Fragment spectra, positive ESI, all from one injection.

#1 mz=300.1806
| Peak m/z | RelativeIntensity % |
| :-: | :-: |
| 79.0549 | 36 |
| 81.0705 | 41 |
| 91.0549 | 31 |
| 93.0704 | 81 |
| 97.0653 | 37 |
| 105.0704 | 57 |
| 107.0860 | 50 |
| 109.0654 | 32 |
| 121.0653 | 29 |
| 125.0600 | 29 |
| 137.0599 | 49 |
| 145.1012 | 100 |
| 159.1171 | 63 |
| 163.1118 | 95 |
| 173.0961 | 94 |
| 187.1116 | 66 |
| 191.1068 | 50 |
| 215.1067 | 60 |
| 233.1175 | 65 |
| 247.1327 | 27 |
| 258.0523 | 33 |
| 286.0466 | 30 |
Likely formula C15H22O5 ([M+NH4]+, ion C15H26NO5+). (p = 1.00). Collision energy 27.5.
Candidates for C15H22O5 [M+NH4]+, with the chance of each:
artemisinin, CC1CCC2C(C)C(=O)OC3OC4(C)CCC1C32OO4, p=0.14
methyl (E)-10-(2,5-dioxooxolan-3-yl)dec-8-enoate, COC(=O)CCCCCCC=CCC1CC(=O)OC1=O, p=0.03
3,4-dimethyl-5-carboxyethyl-2-furanhexanoic acid, Cc1c(CCCCCC(=O)O)oc(CCC(=O)O)c1C, p=0.03
none of these, p=0.80

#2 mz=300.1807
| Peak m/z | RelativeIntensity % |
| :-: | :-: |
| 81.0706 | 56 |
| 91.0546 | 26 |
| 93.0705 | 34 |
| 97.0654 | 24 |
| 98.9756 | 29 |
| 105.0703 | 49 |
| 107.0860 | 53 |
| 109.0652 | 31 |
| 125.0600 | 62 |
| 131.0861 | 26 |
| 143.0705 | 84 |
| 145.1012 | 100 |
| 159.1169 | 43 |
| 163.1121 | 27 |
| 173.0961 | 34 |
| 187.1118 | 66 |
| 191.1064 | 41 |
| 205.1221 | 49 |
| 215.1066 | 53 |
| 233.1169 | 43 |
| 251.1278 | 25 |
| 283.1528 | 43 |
Ion formula C15H26NO5+; adduct and structure open. (p = 1.00). Collision energy 27.5.

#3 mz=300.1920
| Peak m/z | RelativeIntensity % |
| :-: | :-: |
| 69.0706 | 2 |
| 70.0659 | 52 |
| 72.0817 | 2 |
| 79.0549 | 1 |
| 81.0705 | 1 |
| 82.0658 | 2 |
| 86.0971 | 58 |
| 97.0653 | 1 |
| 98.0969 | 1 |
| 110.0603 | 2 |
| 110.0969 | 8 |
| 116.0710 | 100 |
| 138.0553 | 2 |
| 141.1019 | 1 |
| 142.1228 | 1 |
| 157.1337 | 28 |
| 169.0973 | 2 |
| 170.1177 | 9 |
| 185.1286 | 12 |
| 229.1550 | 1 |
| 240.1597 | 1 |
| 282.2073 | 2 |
Likely formula C14H25N3O4 ([M+H]+, ion C14H26N3O4+). Class: Carboxylic acids and derivatives. (p = 0.98). Collision energy 27.5.
Candidates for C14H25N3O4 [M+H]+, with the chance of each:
Ala-Ile-Pro, CCC(C)C(NC(=O)C(C)N)C(=O)N1CCCC1C(=O)O, p=0.11
Ala-Leu-Pro, CC(C)CC(NC(=O)C(C)N)C(=O)N1CCCC1C(=O)O, p=0.09
none of these, p=0.80

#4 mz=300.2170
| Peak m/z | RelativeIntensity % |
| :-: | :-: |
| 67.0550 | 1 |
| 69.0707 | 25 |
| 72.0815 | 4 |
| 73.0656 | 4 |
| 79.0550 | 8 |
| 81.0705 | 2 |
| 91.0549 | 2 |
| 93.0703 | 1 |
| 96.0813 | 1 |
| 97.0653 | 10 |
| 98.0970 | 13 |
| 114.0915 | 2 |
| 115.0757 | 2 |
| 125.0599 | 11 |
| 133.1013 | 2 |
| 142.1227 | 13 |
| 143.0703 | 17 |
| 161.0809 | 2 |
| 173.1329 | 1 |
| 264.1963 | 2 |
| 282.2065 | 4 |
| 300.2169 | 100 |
Ion formula C16H30NO4+; adduct and structure open. (p = 0.95). Collision energy 27.5.

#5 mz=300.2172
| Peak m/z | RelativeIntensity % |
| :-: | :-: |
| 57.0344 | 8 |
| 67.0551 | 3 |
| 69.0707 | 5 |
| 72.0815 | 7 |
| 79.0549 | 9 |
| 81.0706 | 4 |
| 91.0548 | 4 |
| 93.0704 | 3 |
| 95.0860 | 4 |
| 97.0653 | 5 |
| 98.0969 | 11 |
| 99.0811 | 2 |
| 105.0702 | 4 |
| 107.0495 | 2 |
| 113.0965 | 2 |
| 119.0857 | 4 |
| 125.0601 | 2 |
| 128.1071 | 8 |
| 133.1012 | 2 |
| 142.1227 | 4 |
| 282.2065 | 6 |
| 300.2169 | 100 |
Ion formula C16H30NO4+; adduct and structure open. (p = 0.96). Collision energy 27.5.

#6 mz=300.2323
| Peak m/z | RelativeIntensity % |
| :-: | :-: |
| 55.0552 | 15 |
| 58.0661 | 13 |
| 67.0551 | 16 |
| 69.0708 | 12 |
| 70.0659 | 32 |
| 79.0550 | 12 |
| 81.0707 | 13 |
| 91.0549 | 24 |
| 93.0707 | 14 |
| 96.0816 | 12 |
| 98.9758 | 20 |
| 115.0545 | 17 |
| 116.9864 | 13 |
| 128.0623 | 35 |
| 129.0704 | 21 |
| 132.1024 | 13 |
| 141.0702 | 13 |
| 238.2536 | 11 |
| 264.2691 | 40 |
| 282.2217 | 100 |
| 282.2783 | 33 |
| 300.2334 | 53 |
Assigned ions: 282.2217 C20H28N+, 91.0549 C7H7+, 70.0659 C4H8N+. Ion formula C20H30NO+; adduct and structure open. (p = 0.94). Collision energy 27.5.

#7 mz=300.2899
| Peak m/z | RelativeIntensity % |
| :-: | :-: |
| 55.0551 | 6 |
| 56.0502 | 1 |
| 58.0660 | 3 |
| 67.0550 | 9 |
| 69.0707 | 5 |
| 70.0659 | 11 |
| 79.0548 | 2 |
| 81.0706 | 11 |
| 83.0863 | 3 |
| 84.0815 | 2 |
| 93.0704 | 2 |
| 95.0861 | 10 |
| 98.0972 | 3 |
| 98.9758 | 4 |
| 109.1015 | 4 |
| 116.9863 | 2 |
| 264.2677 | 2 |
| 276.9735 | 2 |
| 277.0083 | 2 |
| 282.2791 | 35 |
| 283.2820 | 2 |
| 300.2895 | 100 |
Likely formula C18H37NO2 ([M+H]+, ion C18H38NO2+). (p = 0.92). Collision energy 27.5.
Candidates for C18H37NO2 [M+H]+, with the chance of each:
6-(11-hydroxydodecyl)-2-methylpiperidin-3-ol, CC(O)CCCCCCCCCCC1CCC(O)C(C)N1, p=0.07
5-dodecyl-2-(hydroxymethyl)piperidin-3-ol, CCCCCCCCCCCCC1CNC(CO)C(O)C1, p=0.04
6-(12-hydroxydodecyl)-2-methylpiperidin-3-ol, CC1NC(CCCCCCCCCCCCO)CCC1O, p=0.03
none of these, p=0.86

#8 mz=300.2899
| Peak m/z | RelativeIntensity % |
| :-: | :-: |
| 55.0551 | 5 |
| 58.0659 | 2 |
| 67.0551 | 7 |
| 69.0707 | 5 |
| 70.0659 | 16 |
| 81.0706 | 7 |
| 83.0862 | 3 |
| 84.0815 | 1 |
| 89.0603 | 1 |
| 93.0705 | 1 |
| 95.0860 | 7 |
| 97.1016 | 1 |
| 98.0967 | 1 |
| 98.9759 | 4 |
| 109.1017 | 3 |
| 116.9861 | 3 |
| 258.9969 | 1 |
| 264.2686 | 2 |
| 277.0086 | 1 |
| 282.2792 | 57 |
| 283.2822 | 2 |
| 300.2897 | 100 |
Likely formula C18H37NO2 ([M+H]+, ion C18H38NO2+). (p = 0.94). Collision energy 27.5.
Candidates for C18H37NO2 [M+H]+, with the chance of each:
6-(11-hydroxydodecyl)-2-methylpiperidin-3-ol, CC(O)CCCCCCCCCCC1CCC(O)C(C)N1, p=0.06
5-dodecyl-2-(hydroxymethyl)piperidin-3-ol, CCCCCCCCCCCCC1CNC(CO)C(O)C1, p=0.04
6-(12-hydroxydodecyl)-2-methylpiperidin-3-ol, CC1NC(CCCCCCCCCCCCO)CCC1O, p=0.03
none of these, p=0.87

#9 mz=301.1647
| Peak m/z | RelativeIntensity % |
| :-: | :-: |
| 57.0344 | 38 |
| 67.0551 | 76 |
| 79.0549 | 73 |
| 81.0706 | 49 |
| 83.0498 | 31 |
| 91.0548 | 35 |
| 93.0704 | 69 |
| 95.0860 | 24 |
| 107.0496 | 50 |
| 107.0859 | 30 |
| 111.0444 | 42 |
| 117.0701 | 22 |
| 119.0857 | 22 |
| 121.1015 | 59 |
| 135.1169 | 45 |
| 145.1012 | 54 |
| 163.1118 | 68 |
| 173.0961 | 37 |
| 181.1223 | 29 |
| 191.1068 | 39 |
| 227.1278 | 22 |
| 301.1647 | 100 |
Ion formula C15H25O6+; adduct and structure open. (p = 0.96). Collision energy 27.5.

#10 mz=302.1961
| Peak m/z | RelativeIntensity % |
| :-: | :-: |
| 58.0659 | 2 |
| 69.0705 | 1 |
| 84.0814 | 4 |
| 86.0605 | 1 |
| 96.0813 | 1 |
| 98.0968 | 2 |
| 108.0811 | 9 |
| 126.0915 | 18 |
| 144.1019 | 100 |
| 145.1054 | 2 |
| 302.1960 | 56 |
Likely formula C15H27NO5 ([M+H]+, ion C15H28NO5+). (p = 0.90). Collision energy 27.5.

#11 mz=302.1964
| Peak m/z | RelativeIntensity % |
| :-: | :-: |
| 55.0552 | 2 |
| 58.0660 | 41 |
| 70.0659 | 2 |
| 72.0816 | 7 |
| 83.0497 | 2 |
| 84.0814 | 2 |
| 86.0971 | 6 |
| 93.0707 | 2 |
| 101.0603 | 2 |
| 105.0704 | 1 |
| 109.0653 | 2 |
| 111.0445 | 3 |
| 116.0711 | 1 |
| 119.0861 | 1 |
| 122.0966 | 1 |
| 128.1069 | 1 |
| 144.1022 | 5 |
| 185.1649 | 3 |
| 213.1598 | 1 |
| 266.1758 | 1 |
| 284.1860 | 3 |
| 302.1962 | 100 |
Ion formula C15H28NO5+; adduct and structure open. (p = 0.99). Collision energy 27.5.

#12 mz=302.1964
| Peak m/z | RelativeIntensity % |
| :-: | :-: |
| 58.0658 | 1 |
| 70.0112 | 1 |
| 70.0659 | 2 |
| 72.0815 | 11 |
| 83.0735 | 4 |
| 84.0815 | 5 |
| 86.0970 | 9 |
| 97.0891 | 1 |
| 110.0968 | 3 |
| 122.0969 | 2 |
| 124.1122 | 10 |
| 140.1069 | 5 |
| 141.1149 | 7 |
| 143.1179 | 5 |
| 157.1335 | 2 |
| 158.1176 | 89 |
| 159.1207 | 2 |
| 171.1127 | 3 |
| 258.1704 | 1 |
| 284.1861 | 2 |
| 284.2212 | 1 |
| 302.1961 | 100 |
Neutral formula C15H27NO5 ([M+H]+); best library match Trachelanthine, SMILES CC(C)C(O)(C(=O)OCC1CC[N+]2([O-])CCCC12)C(C)O. Belongs to Pyrrolizidines. Collision energy 27.5.

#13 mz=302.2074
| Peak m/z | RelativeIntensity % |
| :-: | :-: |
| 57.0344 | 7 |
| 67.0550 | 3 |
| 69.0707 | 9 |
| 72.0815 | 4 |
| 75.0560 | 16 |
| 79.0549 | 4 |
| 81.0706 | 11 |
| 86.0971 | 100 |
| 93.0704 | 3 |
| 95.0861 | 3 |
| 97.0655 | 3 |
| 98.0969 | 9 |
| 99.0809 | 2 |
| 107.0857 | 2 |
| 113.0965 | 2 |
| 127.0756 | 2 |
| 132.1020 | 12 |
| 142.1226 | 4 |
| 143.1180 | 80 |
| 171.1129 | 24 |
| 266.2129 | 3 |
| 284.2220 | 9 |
Likely formula C14H27N3O4 ([M+H]+, ion C14H28N3O4+). (p = 0.96). Collision energy 27.5.
Candidates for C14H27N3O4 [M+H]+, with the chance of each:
Gly-Ile-Ile, CCC(C)C(NC(=O)C(NC(=O)CN)C(C)CC)C(=O)O, p=0.17
Gly-Leu-Ile, CCC(C)C(NC(=O)C(CC(C)C)NC(=O)CN)C(=O)O, p=0.05
Gly-Ile-Leu, CCC(C)C(NC(=O)CN)C(=O)NC(CC(C)C)C(=O)O, p=0.04
none of these, p=0.74

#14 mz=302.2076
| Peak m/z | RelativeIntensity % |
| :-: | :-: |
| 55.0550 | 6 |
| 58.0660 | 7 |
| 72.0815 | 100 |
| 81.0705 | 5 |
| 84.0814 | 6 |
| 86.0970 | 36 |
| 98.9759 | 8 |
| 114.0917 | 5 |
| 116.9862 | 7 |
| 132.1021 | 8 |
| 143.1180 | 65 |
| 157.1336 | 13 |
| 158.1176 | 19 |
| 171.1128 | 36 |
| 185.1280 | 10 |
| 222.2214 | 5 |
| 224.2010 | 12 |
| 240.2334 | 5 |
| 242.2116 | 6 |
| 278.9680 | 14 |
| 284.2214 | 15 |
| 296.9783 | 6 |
Likely formula C14H27N3O4 ([M+H]+, ion C14H28N3O4+). (p = 0.94). Collision energy 27.5.
Candidates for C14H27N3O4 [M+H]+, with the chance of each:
Ala-Val-Ile, CCC(C)C(NC(=O)C(NC(=O)C(C)N)C(C)C)C(=O)O, p=0.17
Ala-Val-Leu, CC(C)CC(NC(=O)C(NC(=O)C(C)N)C(C)C)C(=O)O, p=0.12
none of these, p=0.71

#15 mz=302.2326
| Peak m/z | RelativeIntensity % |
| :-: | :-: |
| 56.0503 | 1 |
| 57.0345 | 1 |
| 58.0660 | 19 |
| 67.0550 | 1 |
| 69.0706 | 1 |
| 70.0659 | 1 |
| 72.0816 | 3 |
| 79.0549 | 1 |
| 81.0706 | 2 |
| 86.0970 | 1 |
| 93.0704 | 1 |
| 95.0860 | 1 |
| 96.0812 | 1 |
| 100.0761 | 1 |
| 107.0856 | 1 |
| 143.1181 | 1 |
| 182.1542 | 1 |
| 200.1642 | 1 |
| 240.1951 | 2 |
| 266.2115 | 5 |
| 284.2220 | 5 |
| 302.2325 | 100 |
Ion formula C16H32NO4+; adduct and structure open. (p = 0.99). Collision energy 27.5.

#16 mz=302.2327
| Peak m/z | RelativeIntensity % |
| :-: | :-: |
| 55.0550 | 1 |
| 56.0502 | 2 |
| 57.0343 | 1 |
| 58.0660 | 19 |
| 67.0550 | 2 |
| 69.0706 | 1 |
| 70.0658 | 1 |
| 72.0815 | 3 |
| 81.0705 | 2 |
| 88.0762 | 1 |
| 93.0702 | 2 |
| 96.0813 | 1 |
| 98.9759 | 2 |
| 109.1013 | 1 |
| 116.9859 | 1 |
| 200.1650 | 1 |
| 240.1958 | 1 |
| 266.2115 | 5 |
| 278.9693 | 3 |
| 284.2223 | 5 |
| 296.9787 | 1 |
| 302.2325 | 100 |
Ion formula C16H32NO4+; adduct and structure open. (p = 0.99). Collision energy 27.5.

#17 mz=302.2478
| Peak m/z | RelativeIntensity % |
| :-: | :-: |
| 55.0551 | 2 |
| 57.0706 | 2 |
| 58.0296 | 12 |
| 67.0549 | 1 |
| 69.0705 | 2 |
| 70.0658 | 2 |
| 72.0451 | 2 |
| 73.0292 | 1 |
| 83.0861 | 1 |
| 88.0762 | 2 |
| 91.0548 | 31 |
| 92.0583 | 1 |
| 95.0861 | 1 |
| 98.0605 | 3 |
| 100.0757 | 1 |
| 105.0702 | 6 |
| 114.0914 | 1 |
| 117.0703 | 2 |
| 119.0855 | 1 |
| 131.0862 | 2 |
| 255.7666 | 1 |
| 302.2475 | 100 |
Ion formula C20H32NO+; adduct and structure open. (p = 0.99). Collision energy 27.5.
Candidates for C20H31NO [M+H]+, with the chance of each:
CN1C(=O)CCC1CCCCCCCCCc1ccccc1 (in silico), p=0.19
none of these, p=0.81

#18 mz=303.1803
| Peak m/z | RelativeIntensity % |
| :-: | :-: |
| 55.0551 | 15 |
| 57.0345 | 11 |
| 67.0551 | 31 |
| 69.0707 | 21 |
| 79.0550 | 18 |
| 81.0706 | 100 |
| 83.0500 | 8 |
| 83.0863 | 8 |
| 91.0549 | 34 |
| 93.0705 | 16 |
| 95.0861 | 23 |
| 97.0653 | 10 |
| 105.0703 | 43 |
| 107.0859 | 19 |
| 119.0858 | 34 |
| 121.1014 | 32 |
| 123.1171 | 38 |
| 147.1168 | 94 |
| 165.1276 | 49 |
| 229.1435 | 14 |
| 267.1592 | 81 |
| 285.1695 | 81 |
Main product ions: 285.1695 C15H25O5+, 267.1592 C15H23O4+, 165.1276 C11H17O+, 147.1168 C11H15+, 105.0703 C8H9+, 81.0706 C6H9+. Likely formula C15H26O6 ([M+H]+, ion C15H27O6+). (p = 0.93). Collision energy 27.5.

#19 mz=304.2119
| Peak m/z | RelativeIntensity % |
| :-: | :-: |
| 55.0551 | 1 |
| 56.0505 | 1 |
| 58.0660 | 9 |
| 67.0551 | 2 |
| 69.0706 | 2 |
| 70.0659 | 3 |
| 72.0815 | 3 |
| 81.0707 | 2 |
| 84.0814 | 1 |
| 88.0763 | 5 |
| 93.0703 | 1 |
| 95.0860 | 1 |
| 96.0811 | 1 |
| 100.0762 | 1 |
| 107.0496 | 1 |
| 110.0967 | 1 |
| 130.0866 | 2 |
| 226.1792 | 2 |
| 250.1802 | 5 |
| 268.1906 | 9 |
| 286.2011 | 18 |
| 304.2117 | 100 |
Likely formula C15H29NO5 ([M+H]+, ion C15H30NO5+). (p = 0.93). Collision energy 27.5.

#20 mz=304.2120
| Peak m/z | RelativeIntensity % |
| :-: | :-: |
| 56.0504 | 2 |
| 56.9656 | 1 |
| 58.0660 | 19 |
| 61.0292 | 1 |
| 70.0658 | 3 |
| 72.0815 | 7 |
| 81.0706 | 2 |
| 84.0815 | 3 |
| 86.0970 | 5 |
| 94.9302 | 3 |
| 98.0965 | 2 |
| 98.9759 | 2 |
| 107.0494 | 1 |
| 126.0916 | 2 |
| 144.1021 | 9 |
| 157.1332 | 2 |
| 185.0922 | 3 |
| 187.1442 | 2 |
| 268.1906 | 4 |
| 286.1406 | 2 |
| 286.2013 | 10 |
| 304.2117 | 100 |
Likely formula C15H29NO5 ([M+H]+, ion C15H30NO5+). (p = 0.92). Collision energy 27.5.

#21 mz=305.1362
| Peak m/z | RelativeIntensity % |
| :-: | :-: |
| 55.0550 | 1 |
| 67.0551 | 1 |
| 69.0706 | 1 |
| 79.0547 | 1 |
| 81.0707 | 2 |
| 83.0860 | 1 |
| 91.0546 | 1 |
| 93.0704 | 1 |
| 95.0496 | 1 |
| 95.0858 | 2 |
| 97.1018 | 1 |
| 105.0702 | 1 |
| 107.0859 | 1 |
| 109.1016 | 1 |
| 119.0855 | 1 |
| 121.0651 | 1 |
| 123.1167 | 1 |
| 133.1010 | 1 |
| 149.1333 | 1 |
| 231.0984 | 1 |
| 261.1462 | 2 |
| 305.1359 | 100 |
Main product ions: 95.0858 C7H11+, 81.0707 C6H9+. Likely formula C15H22O5 ([M+Na]+, ion C15H22NaO5+). (p = 0.95). Collision energy 27.5.
Candidates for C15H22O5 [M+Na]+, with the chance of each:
artemisinin, CC1CCC2C(C)C(=O)OC3OC4(C)CCC1C32OO4, p=0.08
3,4-dimethyl-5-carboxyethyl-2-furanhexanoic acid, Cc1c(CCCCCC(=O)O)oc(CCC(=O)O)c1C, p=0.05
CC1CCC2C(C)C(=O)OC3OC4(C)OC32C1CC4O, p=0.04
none of these, p=0.83

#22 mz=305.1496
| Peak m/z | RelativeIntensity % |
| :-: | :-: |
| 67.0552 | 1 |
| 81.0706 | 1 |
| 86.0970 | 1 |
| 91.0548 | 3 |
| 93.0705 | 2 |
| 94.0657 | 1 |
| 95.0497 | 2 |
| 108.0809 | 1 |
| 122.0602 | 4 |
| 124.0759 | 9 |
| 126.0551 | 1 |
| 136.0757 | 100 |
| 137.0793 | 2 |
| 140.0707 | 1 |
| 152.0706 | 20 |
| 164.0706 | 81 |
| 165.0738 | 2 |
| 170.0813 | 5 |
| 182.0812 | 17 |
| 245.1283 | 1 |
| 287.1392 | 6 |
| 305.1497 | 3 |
Ion formula C16H21N2O4+; adduct and structure open. Class: Pyridines and derivatives. (p = 1.00). Collision energy 27.5.

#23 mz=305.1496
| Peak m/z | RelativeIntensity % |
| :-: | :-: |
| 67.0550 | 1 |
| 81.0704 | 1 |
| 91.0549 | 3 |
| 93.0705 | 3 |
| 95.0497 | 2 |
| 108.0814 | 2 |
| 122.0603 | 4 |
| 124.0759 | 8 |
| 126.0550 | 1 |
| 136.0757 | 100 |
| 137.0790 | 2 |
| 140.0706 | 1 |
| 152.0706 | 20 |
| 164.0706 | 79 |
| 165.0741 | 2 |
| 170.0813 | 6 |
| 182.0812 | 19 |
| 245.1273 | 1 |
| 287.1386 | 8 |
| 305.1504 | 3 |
Ion formula C16H21N2O4+; adduct and structure open. Class: Pyridines and derivatives. (p = 1.00). Collision energy 27.5.

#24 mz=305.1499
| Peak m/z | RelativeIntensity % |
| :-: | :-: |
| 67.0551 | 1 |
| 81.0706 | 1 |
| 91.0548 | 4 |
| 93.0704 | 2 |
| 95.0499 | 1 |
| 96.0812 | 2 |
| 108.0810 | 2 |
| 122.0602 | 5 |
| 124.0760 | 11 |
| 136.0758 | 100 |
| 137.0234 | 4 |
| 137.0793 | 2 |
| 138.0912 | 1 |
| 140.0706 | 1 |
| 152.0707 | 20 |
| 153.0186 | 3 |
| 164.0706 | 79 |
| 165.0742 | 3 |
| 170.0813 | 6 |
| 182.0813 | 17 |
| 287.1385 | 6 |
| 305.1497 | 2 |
Fragments: 164.0706 C9H10NO2+, 136.0758 C8H10NO+. Level 3: related to the [M+H]+ ion of Lycorine, OC1C=C2CCN3Cc4cc5c(cc4C(C1O)C23)OCO5, with +H3N (+17.0265 Da). 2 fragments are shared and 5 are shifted. Ion formula C16H21N2O4+. The link is tentative. Collision energy 27.5.

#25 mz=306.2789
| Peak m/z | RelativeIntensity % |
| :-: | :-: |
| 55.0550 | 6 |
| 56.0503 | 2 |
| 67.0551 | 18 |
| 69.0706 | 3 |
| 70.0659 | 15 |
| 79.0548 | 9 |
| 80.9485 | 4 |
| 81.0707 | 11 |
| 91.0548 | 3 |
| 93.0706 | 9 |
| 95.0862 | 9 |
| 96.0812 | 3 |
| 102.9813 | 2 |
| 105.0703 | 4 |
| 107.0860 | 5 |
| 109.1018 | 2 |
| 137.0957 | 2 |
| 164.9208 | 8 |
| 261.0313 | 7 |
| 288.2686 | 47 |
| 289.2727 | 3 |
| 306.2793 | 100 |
Fragment formulas: 288.2686 C20H34N+, 67.0551 C5H7+. Ion formula C20H36NO+; adduct and structure open. (p = 1.00). Collision energy 27.5.

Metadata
Species named by the depositors: Pinellia ternata
MS platform: Q Exactive
Title: Reference metabolome of Pinellia ternata, several tissues, redundant spectra removed
